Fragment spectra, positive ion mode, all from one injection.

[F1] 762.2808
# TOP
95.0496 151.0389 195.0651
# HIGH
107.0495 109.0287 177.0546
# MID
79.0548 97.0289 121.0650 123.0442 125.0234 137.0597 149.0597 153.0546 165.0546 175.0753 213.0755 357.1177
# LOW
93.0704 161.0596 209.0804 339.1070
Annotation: Likely formula C33H44O19 ([M+NH4]+, ion C33H48NO19+). CE 27.5.
Peak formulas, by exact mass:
- 357.1177: C16H21O9+
- 213.0755: C10H13O5+
- 209.0804: C11H13O4+
- 195.0651: C10H11O4+
- 177.0546: C10H9O3+
- 175.0753: C11H11O2+
- 165.0546: C9H9O3+
- 161.0596: C10H9O2+
- 153.0546: C8H9O3+
- 151.0389: C8H7O3+
- 149.0597: C9H9O2+
- 137.0597: C8H9O2+
- 125.0234: C6H5O3+
- 123.0442: C7H7O2+
- 121.0650: C8H9O+
- 109.0287: C6H5O2+
- 107.0495: C7H7O+
- 97.0289: C5H5O2+
- 95.0496: C6H7O+
- 93.0704: C7H9+
- 79.0548: C6H7+

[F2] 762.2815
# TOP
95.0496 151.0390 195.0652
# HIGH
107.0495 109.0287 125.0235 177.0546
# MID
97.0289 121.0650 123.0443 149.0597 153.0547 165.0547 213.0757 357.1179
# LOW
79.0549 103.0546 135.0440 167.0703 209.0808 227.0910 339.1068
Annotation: Likely formula C33H44O19 ([M+NH4]+, ion C33H48NO19+). CE 27.5.
Peak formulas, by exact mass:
- 357.1179: C16H21O9+
- 227.0910: C11H15O5+
- 213.0757: C10H13O5+
- 209.0808: C11H13O4+
- 195.0652: C10H11O4+
- 177.0546: C10H9O3+
- 167.0703: C9H11O3+
- 165.0547: C9H9O3+
- 153.0547: C8H9O3+
- 151.0390: C8H7O3+
- 149.0597: C9H9O2+
- 135.0440: C8H7O2+
- 125.0235: C6H5O3+
- 123.0443: C7H7O2+
- 121.0650: C8H9O+
- 109.0287: C6H5O2+
- 107.0495: C7H7O+
- 103.0546: C8H7+
- 97.0289: C5H5O2+
- 95.0496: C6H7O+
- 79.0549: C6H7+

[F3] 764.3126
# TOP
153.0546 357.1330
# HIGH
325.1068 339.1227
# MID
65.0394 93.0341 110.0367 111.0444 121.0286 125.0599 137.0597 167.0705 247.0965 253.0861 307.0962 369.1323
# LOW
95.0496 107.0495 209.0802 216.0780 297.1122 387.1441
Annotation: Likely formula C37H46O16 ([M+NH4]+, ion C37H50NO16+). CE 27.5.
Peak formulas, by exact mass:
- 387.1441: C21H23O7+
- 357.1330: C20H21O6+
- 339.1227: C20H19O5+
- 325.1068: C19H17O5+
- 307.0962: C19H15O4+
- 297.1122: C18H17O4+
- 253.0861: C16H13O3+
- 247.0965: C14H15O4+
- 167.0705: C9H11O3+
- 153.0546: C8H9O3+
- 137.0597: C8H9O2+
- 125.0599: C7H9O2+
- 121.0286: C7H5O2+
- 111.0444: C6H7O2+
- 110.0367: C6H6O2+•
- 107.0495: C7H7O+
- 95.0496: C6H7O+
- 93.0341: C6H5O+
- 65.0394: C5H5+

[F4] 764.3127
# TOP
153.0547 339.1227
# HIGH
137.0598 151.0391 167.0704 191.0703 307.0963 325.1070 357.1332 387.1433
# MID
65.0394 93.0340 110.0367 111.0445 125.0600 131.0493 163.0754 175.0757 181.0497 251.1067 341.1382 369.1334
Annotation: Likely formula C37H46O16 ([M+NH4]+, ion C37H50NO16+). CE 27.5.
Peak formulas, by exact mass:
- 369.1334: C21H21O6+
- 357.1332: C20H21O6+
- 341.1382: C20H21O5+
- 339.1227: C20H19O5+
- 325.1070: C19H17O5+
- 307.0963: C19H15O4+
- 251.1067: C17H15O2+
- 191.0703: C11H11O3+
- 181.0497: C9H9O4+
- 175.0757: C11H11O2+
- 167.0704: C9H11O3+
- 163.0754: C10H11O2+
- 153.0547: C8H9O3+
- 151.0391: C8H7O3+
- 137.0598: C8H9O2+
- 131.0493: C9H7O+
- 125.0600: C7H9O2+
- 111.0445: C6H7O2+
- 110.0367: C6H6O2+•
- 93.0340: C6H5O+
- 65.0394: C5H5+

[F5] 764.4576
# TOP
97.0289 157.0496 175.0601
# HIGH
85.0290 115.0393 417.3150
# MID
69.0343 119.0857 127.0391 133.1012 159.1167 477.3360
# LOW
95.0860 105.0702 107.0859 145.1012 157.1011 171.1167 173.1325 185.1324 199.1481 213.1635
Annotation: Likely formula C41H62O12 ([M+NH4]+, ion C41H66NO12+). CE 27.5.
Peak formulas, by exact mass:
- 477.3360: C32H45O3+
- 417.3150: C30H41O+
- 213.1635: C16H21+
- 199.1481: C15H19+
- 185.1324: C14H17+
- 175.0601: C7H11O5+
- 173.1325: C13H17+
- 171.1167: C13H15+
- 159.1167: C12H15+
- 157.1011: C12H13+
- 157.0496: C7H9O4+
- 145.1012: C11H13+
- 133.1012: C10H13+
- 127.0391: C6H7O3+
- 119.0857: C9H11+
- 115.0393: C5H7O3+
- 107.0859: C8H11+
- 105.0702: C8H9+
- 97.0289: C5H5O2+
- 95.0860: C7H11+
- 85.0290: C4H5O2+
- 69.0343: C4H5O+

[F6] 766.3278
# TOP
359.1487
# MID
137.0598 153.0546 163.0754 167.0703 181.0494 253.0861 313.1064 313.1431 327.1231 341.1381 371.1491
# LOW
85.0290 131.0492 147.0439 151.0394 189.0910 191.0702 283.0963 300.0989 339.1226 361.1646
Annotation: Likely formula C37H48O16 ([M+NH4]+, ion C37H52NO16+). Class: 2-arylbenzofuran flavonoids. CE 27.5.
Peak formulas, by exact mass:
- 371.1491: C21H23O6+
- 361.1646: C20H25O6+
- 359.1487: C20H23O6+
- 341.1381: C20H21O5+
- 339.1226: C20H19O5+
- 327.1231: C19H19O5+
- 313.1431: C19H21O4+
- 283.0963: C17H15O4+
- 253.0861: C16H13O3+
- 191.0702: C11H11O3+
- 189.0910: C12H13O2+
- 181.0494: C9H9O4+
- 167.0703: C9H11O3+
- 163.0754: C10H11O2+
- 153.0546: C8H9O3+
- 151.0394: C8H7O3+
- 147.0439: C9H7O2+
- 137.0598: C8H9O2+
- 131.0492: C9H7O+
- 85.0290: C4H5O2+

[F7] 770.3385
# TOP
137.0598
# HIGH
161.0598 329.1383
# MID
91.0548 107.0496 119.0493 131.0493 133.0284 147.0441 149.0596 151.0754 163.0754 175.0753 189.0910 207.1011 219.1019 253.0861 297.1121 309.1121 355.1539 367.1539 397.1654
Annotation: Likely formula C40H48O14 ([M+NH4]+, ion C40H52NO14+). CE 27.5.
Ranked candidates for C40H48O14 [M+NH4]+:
- COc1cc(C(O)C(CO)Oc2ccc(C(O)C(CO)Oc3ccc(C4Oc5c(OC)cc(CCCO)cc5C4CO)cc3OC)cc2OC)ccc1O (in silico): 0.12
- none of these: 0.88
Peak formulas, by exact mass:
- 397.1654: C23H25O6+
- 367.1539: C22H23O5+
- 355.1539: C21H23O5+
- 329.1383: C19H21O5+
- 309.1121: C19H17O4+
- 297.1121: C18H17O4+
- 253.0861: C16H13O3+
- 219.1019: C13H15O3+
- 207.1011: C12H15O3+
- 189.0910: C12H13O2+
- 175.0753: C11H11O2+
- 163.0754: C10H11O2+
- 161.0598: C10H9O2+
- 151.0754: C9H11O2+
- 149.0596: C9H9O2+
- 147.0441: C9H7O2+
- 137.0598: C8H9O2+
- 133.0284: C8H5O2+
- 131.0493: C9H7O+
- 119.0493: C8H7O+
- 107.0496: C7H7O+
- 91.0548: C7H7+

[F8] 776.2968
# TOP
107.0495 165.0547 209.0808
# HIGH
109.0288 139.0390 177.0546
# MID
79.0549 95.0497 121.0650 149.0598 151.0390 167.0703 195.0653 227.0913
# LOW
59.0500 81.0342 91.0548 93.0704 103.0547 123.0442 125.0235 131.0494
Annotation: Likely formula C34H46O19 ([M+NH4]+, ion C34H50NO19+). CE 27.5.
Peak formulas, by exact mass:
- 227.0913: C11H15O5+
- 209.0808: C11H13O4+
- 195.0653: C10H11O4+
- 177.0546: C10H9O3+
- 167.0703: C9H11O3+
- 165.0547: C9H9O3+
- 151.0390: C8H7O3+
- 149.0598: C9H9O2+
- 139.0390: C7H7O3+
- 131.0494: C9H7O+
- 125.0235: C6H5O3+
- 123.0442: C7H7O2+
- 121.0650: C8H9O+
- 109.0288: C6H5O2+
- 107.0495: C7H7O+
- 103.0547: C8H7+
- 95.0497: C6H7O+
- 93.0704: C7H9+
- 91.0548: C7H7+
- 81.0342: C5H5O+
- 79.0549: C6H7+
- 59.0500: C3H7O+

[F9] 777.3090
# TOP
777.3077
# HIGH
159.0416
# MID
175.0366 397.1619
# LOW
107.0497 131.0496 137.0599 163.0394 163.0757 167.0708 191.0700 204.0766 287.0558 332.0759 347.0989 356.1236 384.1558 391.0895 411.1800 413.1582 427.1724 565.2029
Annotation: Unknown. CE 27.5.

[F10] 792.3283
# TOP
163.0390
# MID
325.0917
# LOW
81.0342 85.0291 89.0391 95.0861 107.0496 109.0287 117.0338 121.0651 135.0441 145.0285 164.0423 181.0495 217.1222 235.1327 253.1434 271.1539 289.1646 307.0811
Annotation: Not annotated. CE 27.5.

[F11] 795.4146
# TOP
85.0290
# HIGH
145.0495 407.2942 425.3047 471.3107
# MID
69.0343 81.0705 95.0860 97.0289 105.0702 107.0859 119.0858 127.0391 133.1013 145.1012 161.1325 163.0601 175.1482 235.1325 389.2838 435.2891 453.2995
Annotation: Likely formula C41H62O15 ([M+H]+, ion C41H63O15+). CE 27.5.
Peak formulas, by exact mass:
- 471.3107: C29H43O5+
- 453.2995: C29H41O4+
- 435.2891: C29H39O3+
- 425.3047: C28H41O3+
- 407.2942: C28H39O2+
- 389.2838: C28H37O+
- 235.1325: C14H19O3+
- 175.1482: C13H19+
- 163.0601: C6H11O5+
- 161.1325: C12H17+
- 145.1012: C11H13+
- 145.0495: C6H9O4+
- 133.1013: C10H13+
- 127.0391: C6H7O3+
- 119.0858: C9H11+
- 107.0859: C8H11+
- 105.0702: C8H9+
- 97.0289: C5H5O2+
- 95.0860: C7H11+
- 85.0290: C4H5O2+
- 81.0705: C6H9+
- 69.0343: C4H5O+

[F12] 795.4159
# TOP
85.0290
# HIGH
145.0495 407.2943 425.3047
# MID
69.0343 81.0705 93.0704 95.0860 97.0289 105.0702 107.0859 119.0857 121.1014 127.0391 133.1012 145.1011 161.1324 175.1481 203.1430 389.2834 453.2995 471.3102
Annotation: Likely formula C41H62O15 ([M+H]+, ion C41H63O15+). CE 27.5.
Peak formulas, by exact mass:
- 471.3102: C29H43O5+
- 453.2995: C29H41O4+
- 425.3047: C28H41O3+
- 407.2943: C28H39O2+
- 203.1430: C14H19O+
- 175.1481: C13H19+
- 161.1324: C12H17+
- 145.1011: C11H13+
- 145.0495: C6H9O4+
- 133.1012: C10H13+
- 127.0391: C6H7O3+
- 121.1014: C9H13+
- 119.0857: C9H11+
- 107.0859: C8H11+
- 105.0702: C8H9+
- 97.0289: C5H5O2+
- 95.0860: C7H11+
- 93.0704: C7H9+
- 85.0290: C4H5O2+
- 81.0705: C6H9+
- 69.0343: C4H5O+

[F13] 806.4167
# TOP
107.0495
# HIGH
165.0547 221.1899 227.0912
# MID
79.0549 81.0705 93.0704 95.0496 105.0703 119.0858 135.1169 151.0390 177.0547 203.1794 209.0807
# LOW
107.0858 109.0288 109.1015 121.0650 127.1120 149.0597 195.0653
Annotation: Likely formula C38H60O17 ([M+NH4]+, ion C38H64NO17+). CE 27.5.
Peak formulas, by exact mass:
- 227.0912: C11H15O5+
- 221.1899: C15H25O+
- 209.0807: C11H13O4+
- 203.1794: C15H23+
- 195.0653: C10H11O4+
- 177.0547: C10H9O3+
- 165.0547: C9H9O3+
- 151.0390: C8H7O3+
- 149.0597: C9H9O2+
- 135.1169: C10H15+
- 127.1120: C8H15O+
- 121.0650: C8H9O+
- 119.0858: C9H11+
- 109.1015: C8H13+
- 109.0288: C6H5O2+
- 107.0858: C8H11+
- 107.0495: C7H7O+
- 105.0703: C8H9+
- 95.0496: C6H7O+
- 93.0704: C7H9+
- 81.0705: C6H9+
- 79.0549: C6H7+

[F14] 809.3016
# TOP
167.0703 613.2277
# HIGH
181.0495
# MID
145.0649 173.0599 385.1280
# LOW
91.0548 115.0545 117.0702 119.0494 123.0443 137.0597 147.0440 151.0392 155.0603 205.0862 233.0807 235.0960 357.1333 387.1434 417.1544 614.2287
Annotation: Likely formula C42H48O16 ([M+H]+, ion C42H49O16+). CE 27.5.
Peak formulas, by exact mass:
- 613.2277: C32H37O12+
- 417.1544: C22H25O8+
- 385.1280: C21H21O7+
- 235.0960: C13H15O4+
- 233.0807: C13H13O4+
- 205.0862: C12H13O3+
- 181.0495: C9H9O4+
- 173.0599: C11H9O2+
- 167.0703: C9H11O3+
- 151.0392: C8H7O3+
- 147.0440: C9H7O2+
- 145.0649: C10H9O+
- 137.0597: C8H9O2+
- 123.0443: C7H7O2+
- 117.0702: C9H9+
- 115.0545: C9H7+
- 91.0548: C7H7+

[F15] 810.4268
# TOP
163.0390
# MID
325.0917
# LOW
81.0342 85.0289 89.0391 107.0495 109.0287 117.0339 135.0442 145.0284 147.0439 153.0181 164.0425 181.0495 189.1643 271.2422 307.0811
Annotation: No confident match or formula. CE 27.5.

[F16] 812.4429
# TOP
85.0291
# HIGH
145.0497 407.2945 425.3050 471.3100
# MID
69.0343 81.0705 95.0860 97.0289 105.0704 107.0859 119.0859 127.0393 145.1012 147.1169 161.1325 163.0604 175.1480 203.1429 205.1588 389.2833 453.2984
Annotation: Likely formula C41H62O15 ([M+NH4]+, ion C41H66NO15+). CE 27.5.
Peak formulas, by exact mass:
- 425.3050: C28H41O3+
- 407.2945: C28H39O2+
- 205.1588: C14H21O+
- 203.1429: C14H19O+
- 175.1480: C13H19+
- 163.0604: C6H11O5+
- 161.1325: C12H17+
- 147.1169: C11H15+
- 145.1012: C11H13+
- 145.0497: C6H9O4+
- 127.0393: C6H7O3+
- 119.0859: C9H11+
- 107.0859: C8H11+
- 105.0704: C8H9+
- 97.0289: C5H5O2+
- 95.0860: C7H11+
- 85.0291: C4H5O2+
- 81.0705: C6H9+
- 69.0343: C4H5O+

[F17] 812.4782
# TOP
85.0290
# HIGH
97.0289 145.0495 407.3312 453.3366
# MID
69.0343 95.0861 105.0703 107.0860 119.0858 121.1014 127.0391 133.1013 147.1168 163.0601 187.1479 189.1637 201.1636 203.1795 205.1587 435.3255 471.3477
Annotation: Likely formula C42H66O14 ([M+NH4]+, ion C42H70NO14+). Class: Prenol lipids. CE 27.5.
Peak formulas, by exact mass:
- 471.3477: C30H47O4+
- 453.3366: C30H45O3+
- 435.3255: C30H43O2+
- 407.3312: C29H43O+
- 205.1587: C14H21O+
- 203.1795: C15H23+
- 201.1636: C15H21+
- 189.1637: C14H21+
- 187.1479: C14H19+
- 163.0601: C6H11O5+
- 147.1168: C11H15+
- 145.0495: C6H9O4+
- 133.1013: C10H13+
- 127.0391: C6H7O3+
- 121.1014: C9H13+
- 119.0858: C9H11+
- 107.0860: C8H11+
- 105.0703: C8H9+
- 97.0289: C5H5O2+
- 95.0861: C7H11+
- 85.0290: C4H5O2+
- 69.0343: C4H5O+

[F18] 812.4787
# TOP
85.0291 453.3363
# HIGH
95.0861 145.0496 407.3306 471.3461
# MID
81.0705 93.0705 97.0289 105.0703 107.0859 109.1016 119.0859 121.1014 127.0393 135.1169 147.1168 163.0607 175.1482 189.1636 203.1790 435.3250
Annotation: Likely formula C42H66O14 ([M+NH4]+, ion C42H70NO14+). Class: Prenol lipids. CE 27.5.
Peak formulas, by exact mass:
- 453.3363: C30H45O3+
- 407.3306: C29H43O+
- 203.1790: C15H23+
- 189.1636: C14H21+
- 175.1482: C13H19+
- 163.0607: C6H11O5+
- 147.1168: C11H15+
- 145.0496: C6H9O4+
- 135.1169: C10H15+
- 127.0393: C6H7O3+
- 121.1014: C9H13+
- 119.0859: C9H11+
- 109.1016: C8H13+
- 107.0859: C8H11+
- 105.0703: C8H9+
- 97.0289: C5H5O2+
- 95.0861: C7H11+
- 93.0705: C7H9+
- 85.0291: C4H5O2+
- 81.0705: C6H9+

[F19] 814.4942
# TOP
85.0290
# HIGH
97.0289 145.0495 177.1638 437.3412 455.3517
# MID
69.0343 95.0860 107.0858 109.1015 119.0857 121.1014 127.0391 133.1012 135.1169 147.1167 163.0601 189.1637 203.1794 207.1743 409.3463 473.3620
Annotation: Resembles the [M+NH4]+ spectrum of 1-O-[(2alpha,3beta,5xi,9xi)-3-(Hexopyranuronosyloxy)-2-hydroxy-28-oxoolean-12-en-28-yl]hexopyranose (CC1(C)CCC2(C(=O)OC3OC(CO)C(O)C(O)C3O)CCC3(C)C(=CCC4C5(C)CC(O)C(OC6OC(C(=O)O)C(O)C(O)C6O)C(C)(C)C5CCC43C)C2C1, m/z 828.4740); the precursor differs by +H2 -O. Ion C42H72NO14+, neutral C42H68O14. The formula is firmer than the structure. CE 27.5.
Peak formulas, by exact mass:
- 473.3620: C30H49O4+
- 455.3517: C30H47O3+
- 437.3412: C30H45O2+
- 409.3463: C29H45O+
- 207.1743: C14H23O+
- 203.1794: C15H23+
- 189.1637: C14H21+
- 177.1638: C13H21+
- 147.1167: C11H15+
- 135.1169: C10H15+
- 133.1012: C10H13+
- 127.0391: C6H7O3+
- 121.1014: C9H13+
- 119.0857: C9H11+
- 109.1015: C8H13+
- 107.0858: C8H11+
- 95.0860: C7H11+
- 85.0290: C4H5O2+

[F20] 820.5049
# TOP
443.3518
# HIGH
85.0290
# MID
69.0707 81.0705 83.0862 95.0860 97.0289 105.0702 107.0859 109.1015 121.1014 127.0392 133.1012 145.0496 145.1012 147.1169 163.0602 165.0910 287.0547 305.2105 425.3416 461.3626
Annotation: Likely formula C41H70O15 ([M+NH4]+, ion C41H74NO15+). CE 27.5.
Peak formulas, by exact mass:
- 461.3626: C29H49O4+
- 443.3518: C29H47O3+
- 425.3416: C29H45O2+
- 287.0547: C15H11O6+
- 165.0910: C10H13O2+
- 163.0602: C6H11O5+
- 147.1169: C11H15+
- 145.1012: C11H13+
- 145.0496: C6H9O4+
- 133.1012: C10H13+
- 127.0392: C6H7O3+
- 121.1014: C9H13+
- 109.1015: C8H13+
- 107.0859: C8H11+
- 105.0702: C8H9+
- 97.0289: C5H5O2+
- 95.0860: C7H11+
- 85.0290: C4H5O2+
- 83.0862: C6H11+
- 81.0705: C6H9+
- 69.0707: C5H9+

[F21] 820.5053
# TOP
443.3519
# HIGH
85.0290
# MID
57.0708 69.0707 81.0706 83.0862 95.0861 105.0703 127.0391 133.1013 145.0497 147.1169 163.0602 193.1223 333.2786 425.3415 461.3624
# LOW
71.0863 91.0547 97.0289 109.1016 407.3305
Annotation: Likely formula C41H70O15 ([M+NH4]+, ion C41H74NO15+). CE 27.5.
Peak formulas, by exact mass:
- 461.3624: C29H49O4+
- 443.3519: C29H47O3+
- 425.3415: C29H45O2+
- 407.3305: C29H43O+
- 333.2786: C22H37O2+
- 193.1223: C12H17O2+
- 163.0602: C6H11O5+
- 147.1169: C11H15+
- 145.0497: C6H9O4+
- 133.1013: C10H13+
- 127.0391: C6H7O3+
- 109.1016: C8H13+
- 105.0703: C8H9+
- 97.0289: C5H5O2+
- 95.0861: C7H11+
- 91.0547: C7H7+
- 85.0290: C4H5O2+
- 83.0862: C6H11+
- 81.0706: C6H9+
- 71.0863: C5H11+
- 69.0707: C5H9+
- 57.0708: C4H9+

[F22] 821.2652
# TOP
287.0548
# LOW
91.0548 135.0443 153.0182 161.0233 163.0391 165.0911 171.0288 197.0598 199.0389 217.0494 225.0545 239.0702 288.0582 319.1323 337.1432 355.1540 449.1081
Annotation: Unknown. CE 27.5.

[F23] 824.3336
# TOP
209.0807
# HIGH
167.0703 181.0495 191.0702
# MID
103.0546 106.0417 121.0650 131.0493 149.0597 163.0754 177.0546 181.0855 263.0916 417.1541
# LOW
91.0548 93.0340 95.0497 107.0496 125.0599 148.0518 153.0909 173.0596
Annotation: Likely formula C39H50O18 ([M+NH4]+, ion C39H54NO18+). Class: Lignan glycosides. CE 27.5.
Peak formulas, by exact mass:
- 417.1541: C22H25O8+
- 263.0916: C14H15O5+
- 209.0807: C11H13O4+
- 191.0702: C11H11O3+
- 181.0855: C10H13O3+
- 181.0495: C9H9O4+
- 177.0546: C10H9O3+
- 173.0596: C11H9O2+
- 167.0703: C9H11O3+
- 163.0754: C10H11O2+
- 153.0909: C9H13O2+
- 149.0597: C9H9O2+
- 131.0493: C9H7O+
- 125.0599: C7H9O2+
- 121.0650: C8H9O+
- 107.0496: C7H7O+
- 106.0417: C7H6O+•
- 103.0546: C8H7+
- 95.0497: C6H7O+
- 93.0340: C6H5O+
- 91.0548: C7H7+

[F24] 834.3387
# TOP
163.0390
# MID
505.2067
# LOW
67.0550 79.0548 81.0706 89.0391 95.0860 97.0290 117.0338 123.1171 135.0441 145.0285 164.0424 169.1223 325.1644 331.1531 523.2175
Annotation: Likely formula C37H52O20 ([M+NH4]+, ion C37H56NO20+). Class: Organooxygen compounds. CE 27.5.
Peak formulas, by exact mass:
- 505.2067: C26H33O10+
- 163.0390: C9H7O3+
- 145.0285: C9H5O2+
- 135.0441: C8H7O2+
- 123.1171: C9H15+
- 117.0338: C8H5O+
- 81.0706: C6H9+

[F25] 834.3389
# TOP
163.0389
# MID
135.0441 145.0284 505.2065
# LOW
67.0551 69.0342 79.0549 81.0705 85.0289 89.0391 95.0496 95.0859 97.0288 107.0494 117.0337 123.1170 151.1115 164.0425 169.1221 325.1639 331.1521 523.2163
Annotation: Likely formula C37H52O20 ([M+NH4]+, ion C37H56NO20+). Class: Organooxygen compounds. CE 27.5.
Peak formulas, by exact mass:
- 505.2065: C26H33O10+
- 163.0389: C9H7O3+
- 145.0284: C9H5O2+
- 135.0441: C8H7O2+
- 123.1170: C9H15+
- 117.0337: C8H5O+
- 89.0391: C7H5+
- 81.0705: C6H9+
